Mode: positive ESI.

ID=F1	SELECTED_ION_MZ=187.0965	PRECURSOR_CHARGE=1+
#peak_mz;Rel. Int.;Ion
79.054;10;C6H7+
81.070;22;C6H9+
95.085;35;C7H11+
97.065;8;
105.070;11;C8H9+
109.065;7;C7H9O+
123.080;100;
124.084;9;
135.080;7;
141.091;20;C8H13O2+
151.075;42;C9H11O2+
153.091;14;
169.086;20;C9H13O3+
187.096;7;precursor
$$$$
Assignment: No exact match. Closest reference: Azelaic acid, O=C(O)CCCCCCCC(=O)O ([M+H]+ 189.1121), shifted by -2.0157 (-H2). Ion C9H15O4+, neutral C9H14O4. Treat the relationship as a lead only. Observed at 1.7 min.

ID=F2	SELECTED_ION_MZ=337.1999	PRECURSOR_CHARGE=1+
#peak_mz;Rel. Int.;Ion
93.070;9;C7H9+
95.049;7;C6H7O+
95.086;9;C7H11+
99.044;9;C5H7O2+
107.086;11;C8H11+
109.065;11;C7H9O+
123.080;12;
125.096;12;
135.080;7;
143.107;8;C8H15O2+
149.096;8;
151.075;8;C9H11O2+
319.190;8;C19H27O4+
337.198;100;precursor
$$$$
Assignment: Ion formula probably C19H29O5+. Another ion of the same compound would help confirm this. Observed at 2.7 min.

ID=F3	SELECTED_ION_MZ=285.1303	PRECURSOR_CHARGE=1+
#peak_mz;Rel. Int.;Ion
95.049;9;C6H7O+
95.086;7;C7H11+
97.065;7;C6H9O+
99.044;15;C5H7O2+
101.060;10;C5H9O2+
107.086;7;C8H11+
109.065;8;C7H9O+
123.080;11;
125.060;6;C7H9O2+
141.091;9;C8H13O2+
233.117;6;
251.128;9;
266.146;7;
285.130;100;precursor
$$$$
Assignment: Composition C14H21O6+; not identified further. Another ion of the same compound would help confirm this. Observed at 2.1 min.

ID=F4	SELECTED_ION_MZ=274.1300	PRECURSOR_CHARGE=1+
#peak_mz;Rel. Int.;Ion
95.049;25;C6H7O+
99.044;26;C5H7O2+
101.060;19;C5H9O2+
109.065;20;C7H9O+
111.044;51;C6H7O2+
114.091;31;
115.095;23;
151.076;20;C9H11O2+
179.071;28;C10H11O3+
193.086;58;C11H13O3+
203.071;23;C12H11O3+
221.081;100;C12H13O4+
239.091;92;C12H15O5+
257.102;23;C12H17O6+
$$$$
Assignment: Composition C12H20NO6+; not identified further. Observed at 1.1 min.

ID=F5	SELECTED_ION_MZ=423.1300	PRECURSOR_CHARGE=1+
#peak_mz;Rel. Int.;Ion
89.060;69;C4H9O2+
95.049;25;C6H7O+
133.086;34;
137.060;24;C8H9O2+
155.070;30;C8H11O3+
165.055;29;C9H9O3+
167.070;24;C9H11O3+
180.078;28;
181.050;100;C9H9O4+
197.044;53;C9H9O5+
207.065;27;C11H11O4+
208.073;90;
225.076;28;C11H13O5+
226.084;42;
$$$$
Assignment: Ion C20H23O10+, likely [M+H]+ of C20H22O10; structure open. Observed at 2.3 min.
Ranked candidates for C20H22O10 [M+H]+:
COc1cc(C(=O)C(CO)Oc2c(OC)cc(C(=O)O)cc2OC)cc(OC)c1O, p=0.47
none of these, p=0.53

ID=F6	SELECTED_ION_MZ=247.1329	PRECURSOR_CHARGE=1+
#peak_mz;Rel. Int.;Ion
99.044;90;C5H7O2+
119.086;63;C9H11+
123.080;57;
137.096;58;C9H13O+
154.123;96;
159.080;56;C11H11O+
165.091;93;C10H13O2+
169.086;100;C9H13O3+
181.122;54;C11H17O2+
183.102;86;C10H15O3+
193.122;81;C12H17O2+
213.112;61;
229.104;65;
247.132;60;precursor
$$$$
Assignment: Composition C15H19O3+; not identified further. Observed at 1.8 min.

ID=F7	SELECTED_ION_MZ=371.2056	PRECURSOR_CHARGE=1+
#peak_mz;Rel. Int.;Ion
95.049;25;C6H7O+
99.044;33;C5H7O2+
107.085;31;C8H11+
109.065;31;C7H9O+
123.080;30;
125.060;26;C7H9O2+
125.096;25;
133.101;100;
135.080;26;
137.096;56;C9H13O+
151.112;33;C10H15O+
191.143;62;C13H19O+
209.117;41;C12H17O3+
209.154;25;C13H21O2+
$$$$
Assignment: Composition C19H31O7+; not identified further. Observed at 2.2 min.

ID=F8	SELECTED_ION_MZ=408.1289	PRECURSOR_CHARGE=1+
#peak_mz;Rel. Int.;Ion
69.034;11;C4H5O+
81.034;16;C5H5O+
85.028;10;C4H5O2+
106.029;77;C6H4NO+
109.028;22;C6H5O2+
124.039;100;C6H6NO2+
127.039;13;C6H7O3+
133.101;9;
193.122;10;C12H17O2+
211.133;11;
249.112;8;C14H17O4+
250.071;33;C12H12NO5+
268.081;24;C12H14NO6+
349.184;8;
$$$$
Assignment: Ion C19H22NO9+, likely [M+H]+ of C19H21NO9; structure open. Observed at 1.8 min.
Ranked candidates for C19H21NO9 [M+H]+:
COc1cc(O)ccc1OC1OC(COC(=O)c2cccnc2)C(O)C(O)C1O (in silico), p=0.10
COc1cc(OC2OC(COC(=O)c3cccnc3)C(O)C(O)C2O)ccc1O (in silico), p=0.04
none of these, p=0.86

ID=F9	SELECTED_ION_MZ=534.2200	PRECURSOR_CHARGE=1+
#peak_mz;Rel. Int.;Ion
105.070;8;C8H9+
133.065;15;C9H9O+
137.060;100;C8H9O2+
138.063;9;
161.060;68;C10H9O2+
167.070;9;C9H11O3+
181.050;41;C9H9O4+
193.086;40;C11H13O3+
213.043;10;
231.054;41;
249.064;12;
271.096;28;C16H15O4+
287.080;89;
305.090;42;
$$$$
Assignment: Composition C23H36NO13+; not identified further. Observed at 1.9 min.

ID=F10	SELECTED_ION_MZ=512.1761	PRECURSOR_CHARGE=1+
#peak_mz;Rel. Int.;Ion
106.028;14;C6H4NO+
124.039;32;C6H6NO2+
149.059;15;C9H9O2+
167.070;100;C9H11O3+
177.055;67;C10H9O3+
209.081;43;C11H13O4+
223.094;14;
227.092;65;C11H15O5+
253.105;99;
267.119;22;C21H15+
268.082;28;C12H14NO6+
283.117;6;C14H19O6+
283.151;98;
311.145;12;
$$$$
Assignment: Ion C23H30NO12+, likely [M+H]+ of C23H29NO12; structure open. Observed at 1.3 min.

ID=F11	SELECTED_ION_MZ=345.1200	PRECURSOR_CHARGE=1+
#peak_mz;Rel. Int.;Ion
69.034;12;C4H5O+
85.028;31;C4H5O2+
87.044;13;C4H7O2+
95.049;19;C6H7O+
97.029;8;C5H5O2+
105.034;15;C7H5O+
123.044;53;C7H7O2+
127.039;14;C6H7O3+
155.070;54;C8H11O3+
163.075;14;C10H11O2+
164.079;15;
182.027;8;
183.065;100;C9H11O4+
184.068;10;
$$$$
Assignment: Ion C15H21O9+, likely [M+H]+ of C15H20O9; structure open. Observed at 1.3 min.

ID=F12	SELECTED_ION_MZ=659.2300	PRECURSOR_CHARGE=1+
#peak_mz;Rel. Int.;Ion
107.049;7;C7H7O+
137.060;5;C8H9O2+
167.070;21;C9H11O3+
177.055;6;C10H9O3+
181.050;100;C9H9O4+
182.053;9;
207.065;10;C11H11O4+
209.081;18;C11H13O4+
221.081;8;C12H13O4+
225.075;5;C11H13O5+
233.081;10;C13H13O4+
235.096;10;C13H15O4+
403.139;5;C21H23O8+
415.139;13;C22H23O8+
$$$$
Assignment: Ion C33H39O14+, likely [M+H]+ of C33H38O14; structure open. Likely class: Furanoid lignans. Observed at 2.7 min.

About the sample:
Source: Homo sapiens
MS platform: Q Exactive
Material: oral cavity swab
Extract: ethanol-water (9:1)
Method: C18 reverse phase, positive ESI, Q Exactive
Time: day 3
Tags: SEED, untargeted metabolomics, fecal
